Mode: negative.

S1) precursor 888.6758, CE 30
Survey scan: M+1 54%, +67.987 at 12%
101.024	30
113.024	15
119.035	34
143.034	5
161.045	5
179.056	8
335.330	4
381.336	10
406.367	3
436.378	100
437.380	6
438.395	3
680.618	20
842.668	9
Composition C49H94NO12-; not identified further. Estimated probability 0.99. Eluted at 6.8 min.
Peaks:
101.024 C4H5O3-
113.024 C5H5O3-
119.035 C4H7O4-
143.034 C6H7O4-
161.045 C6H9O5-
179.056 C6H11O6-
381.336 C24H45O3-
436.378 C27H50NO3-
680.618 C42H82NO5-

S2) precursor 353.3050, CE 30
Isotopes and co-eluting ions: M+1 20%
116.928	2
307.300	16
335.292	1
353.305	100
Composition C22H41O3-; not identified further. Class: Fatty Acyls. Estimated probability 0.99. Eluted at 6.8 min.
Peaks:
307.300 C21H39O- (loss of CH2O2)
353.305 precursor

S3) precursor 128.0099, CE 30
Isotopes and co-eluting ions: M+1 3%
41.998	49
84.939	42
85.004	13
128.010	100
Composition C3H2N3O3-; not identified further. Estimated probability 1.00. Eluted at 6.8 min.
Peaks:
41.998 CNO- (loss of C2H2N2O2)
85.004 C2HN2O2- (loss of HNCO)
128.010 precursor

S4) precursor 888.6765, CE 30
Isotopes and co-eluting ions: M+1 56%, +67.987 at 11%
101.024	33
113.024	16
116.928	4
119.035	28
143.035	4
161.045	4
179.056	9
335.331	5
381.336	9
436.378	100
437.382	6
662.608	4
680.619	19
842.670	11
Composition C49H94NO12-; not identified further. Estimated probability 0.99. Eluted at 6.7 min.
Peaks:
101.024 C4H5O3-
113.024 C5H5O3-
119.035 C4H7O4-
161.045 C6H9O5-
179.056 C6H11O6-
335.331 C23H43O-
381.336 C24H45O3-
436.378 C27H50NO3-
680.619 C42H82NO5-
842.670 C48H92NO10- (loss of CH2O2)

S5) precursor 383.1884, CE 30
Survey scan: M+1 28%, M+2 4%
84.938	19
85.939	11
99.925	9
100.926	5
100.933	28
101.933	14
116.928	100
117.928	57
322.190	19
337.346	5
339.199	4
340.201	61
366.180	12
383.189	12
Unassigned. Eluted at 6.8 min.

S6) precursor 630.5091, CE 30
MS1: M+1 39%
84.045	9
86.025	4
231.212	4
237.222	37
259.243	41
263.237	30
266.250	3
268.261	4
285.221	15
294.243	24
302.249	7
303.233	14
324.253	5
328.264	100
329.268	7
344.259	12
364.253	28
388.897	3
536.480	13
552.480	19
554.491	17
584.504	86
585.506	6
Composition C39H68NO5-; not identified further. Class: Sphingolipids. Estimated probability 1.00. Eluted at 6.7 min.
Peaks:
84.045 C4H6NO-
86.025 C3H4NO2-
237.222 C16H29O-
259.243 C19H31-
263.237 C18H31O-
285.221 C20H29O-
294.243 C18H32NO2-
302.249 C20H32NO-
303.233 C20H31O2-
324.253 C19H34NO3-
328.264 C22H34NO-
344.259 C22H34NO2-
584.504 C38H66NO3- (loss of CH2O2)

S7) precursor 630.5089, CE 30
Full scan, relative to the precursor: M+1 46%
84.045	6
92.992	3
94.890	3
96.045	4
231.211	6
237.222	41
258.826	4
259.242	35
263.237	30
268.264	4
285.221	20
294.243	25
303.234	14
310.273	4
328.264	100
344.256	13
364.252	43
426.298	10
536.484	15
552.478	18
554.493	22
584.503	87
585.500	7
Composition C39H68NO5-; not identified further. Class: Sphingolipids. Estimated probability 1.00. Eluted at 6.7 min.
Peaks:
84.045 C4H6NO-
231.211 C17H27-
237.222 C16H29O-
259.242 C19H31-
263.237 C18H31O-
268.264 C17H34NO-
285.221 C20H29O-
294.243 C18H32NO2-
328.264 C22H34NO-
552.478 C37H62NO2- (loss of C2H6O3)
554.493 C37H64NO2- (loss of C2H4O3)
584.503 C38H66NO3- (loss of CH2O2)

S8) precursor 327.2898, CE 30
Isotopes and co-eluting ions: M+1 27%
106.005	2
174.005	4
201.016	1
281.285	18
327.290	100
Composition C20H39O3-; not identified further. Estimated probability 1.00. Eluted at 6.8 min.
Peaks:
281.285 C19H37O- (loss of CH2O2)
327.290 precursor

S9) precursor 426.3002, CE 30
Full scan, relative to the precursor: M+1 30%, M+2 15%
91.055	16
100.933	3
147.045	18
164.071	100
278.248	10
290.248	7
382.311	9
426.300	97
Composition C27H40NO3-; not identified further. Estimated probability 1.00. Eluted at 6.7 min.
Peaks:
91.055 C7H7-
147.045 C9H7O2-
164.071 C9H10NO2-
278.248 C18H32NO- (loss of C9H8O2)
290.248 C19H32NO- (loss of C8H8O2)
382.311 C26H40NO- (loss of CO2)
426.300 precursor

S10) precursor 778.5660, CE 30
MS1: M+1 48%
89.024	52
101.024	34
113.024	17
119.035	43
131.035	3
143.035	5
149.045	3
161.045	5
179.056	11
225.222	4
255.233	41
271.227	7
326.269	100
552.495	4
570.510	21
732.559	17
Composition C41H80NO12-; not identified further. Estimated probability 0.98. Eluted at 6.7 min.
Peaks:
89.024 C3H5O3-
101.024 C4H5O3-
113.024 C5H5O3-
119.035 C4H7O4-
143.035 C6H7O4-
161.045 C6H9O5-
179.056 C6H11O6-
255.233 C16H31O2-
271.227 C16H31O3-
326.269 C19H36NO3-
570.510 C34H68NO5-

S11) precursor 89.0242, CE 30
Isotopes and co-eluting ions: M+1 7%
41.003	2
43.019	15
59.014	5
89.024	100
Composition C3H5O3-; not identified further. Possibly formed in the source. Estimated probability 1.00. Eluted at 6.7 min.
Peaks:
41.003 C2HO- (loss of CH4O2)
43.019 C2H3O- (loss of CH2O2)
59.014 C2H3O2- (loss of CH2O)
89.024 precursor

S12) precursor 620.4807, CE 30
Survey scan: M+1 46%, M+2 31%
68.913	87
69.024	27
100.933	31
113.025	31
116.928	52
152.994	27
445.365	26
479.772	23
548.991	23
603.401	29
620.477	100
Unknown. Eluted at 6.8 min.

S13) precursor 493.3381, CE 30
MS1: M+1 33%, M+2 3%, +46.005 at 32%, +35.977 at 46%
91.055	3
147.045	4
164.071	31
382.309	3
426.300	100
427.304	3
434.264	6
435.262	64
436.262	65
Unassigned. Eluted at 6.7 min.

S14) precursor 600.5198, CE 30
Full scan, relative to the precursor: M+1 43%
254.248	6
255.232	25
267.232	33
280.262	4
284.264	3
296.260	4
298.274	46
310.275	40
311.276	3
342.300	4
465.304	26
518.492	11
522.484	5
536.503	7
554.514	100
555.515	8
Composition C35H70NO6-; not identified further. Estimated probability 1.00. Eluted at 6.8 min.
Peaks:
254.248 C16H32NO-
255.232 C16H31O2-
267.232 C17H31O2-
298.274 C18H36NO2-
310.275 C19H36NO2-
518.492 C34H64NO2- (loss of CH6O4)
536.503 C34H66NO3- (loss of CH2O2 + H2O)
554.514 C34H68NO4- (loss of CH2O2)

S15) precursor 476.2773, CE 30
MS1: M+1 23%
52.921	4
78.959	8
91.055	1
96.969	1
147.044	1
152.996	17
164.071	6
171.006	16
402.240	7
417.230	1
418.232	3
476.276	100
Composition C23H43NO7P-; not identified further. Estimated probability 0.91. Eluted at 6.7 min.
Peaks:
78.959 O3P-
91.055 C7H7-
147.044 C9H7O2-
152.996 C3H6O5P-
164.071 C9H10NO2-
171.006 C3H8O6P-
402.240 C20H37NO5P- (loss of C3H6O2)
476.276 precursor

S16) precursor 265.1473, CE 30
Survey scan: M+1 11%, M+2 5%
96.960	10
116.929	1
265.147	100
Dodecyl sulfate, CCCCCCCCCCCCOS(=O)(=O)O or a close isomer (C12H26O4S, [M-H]-). Class: Organic sulfuric acids and derivatives. Estimated probability 0.91. Eluted at 6.7 min.
Peaks:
96.960 HO4S- (loss of C12H24)
265.147 precursor
Structure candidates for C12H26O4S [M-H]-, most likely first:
Dodecyl sulfate, CCCCCCCCCCCCOS(=O)(=O)O: 91%
other: 9%

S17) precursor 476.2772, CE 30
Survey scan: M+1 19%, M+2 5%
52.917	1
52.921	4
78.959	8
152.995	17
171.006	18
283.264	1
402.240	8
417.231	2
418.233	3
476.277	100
Composition C23H43NO7P-; not identified further. Class: Glycerophospholipids. Estimated probability 0.91. Eluted at 6.7 min.
Peaks:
78.959 O3P-
152.995 C3H6O5P-
171.006 C3H8O6P-
402.240 C20H37NO5P- (loss of C3H6O2)
476.277 precursor

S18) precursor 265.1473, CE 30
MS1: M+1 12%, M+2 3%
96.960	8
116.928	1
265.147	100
Dodecyl sulfate, CCCCCCCCCCCCOS(=O)(=O)O or a close isomer (C12H26O4S, [M-H]-). Estimated probability 0.91. Eluted at 6.7 min.
Peaks:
96.960 HO4S- (loss of C12H24)
265.147 precursor
Structure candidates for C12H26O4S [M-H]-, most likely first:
Dodecyl sulfate, CCCCCCCCCCCCOS(=O)(=O)O: 91%
other: 9%

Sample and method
Organism: Mus musculus
Acquired on: Thermo Orbitrap Exploris 120
Study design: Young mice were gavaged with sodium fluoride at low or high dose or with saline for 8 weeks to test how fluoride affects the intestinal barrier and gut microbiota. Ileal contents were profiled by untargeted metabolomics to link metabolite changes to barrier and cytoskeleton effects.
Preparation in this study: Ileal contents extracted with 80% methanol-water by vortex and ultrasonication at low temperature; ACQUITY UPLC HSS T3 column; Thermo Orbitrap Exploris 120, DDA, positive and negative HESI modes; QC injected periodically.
This injection: extract: 80% methanol-water; dose: 24 mg/kg; time: 8 weeks; strain: C57BL/6J; material: ileal contents; treatment: sodium fluoride (gavage)
Title: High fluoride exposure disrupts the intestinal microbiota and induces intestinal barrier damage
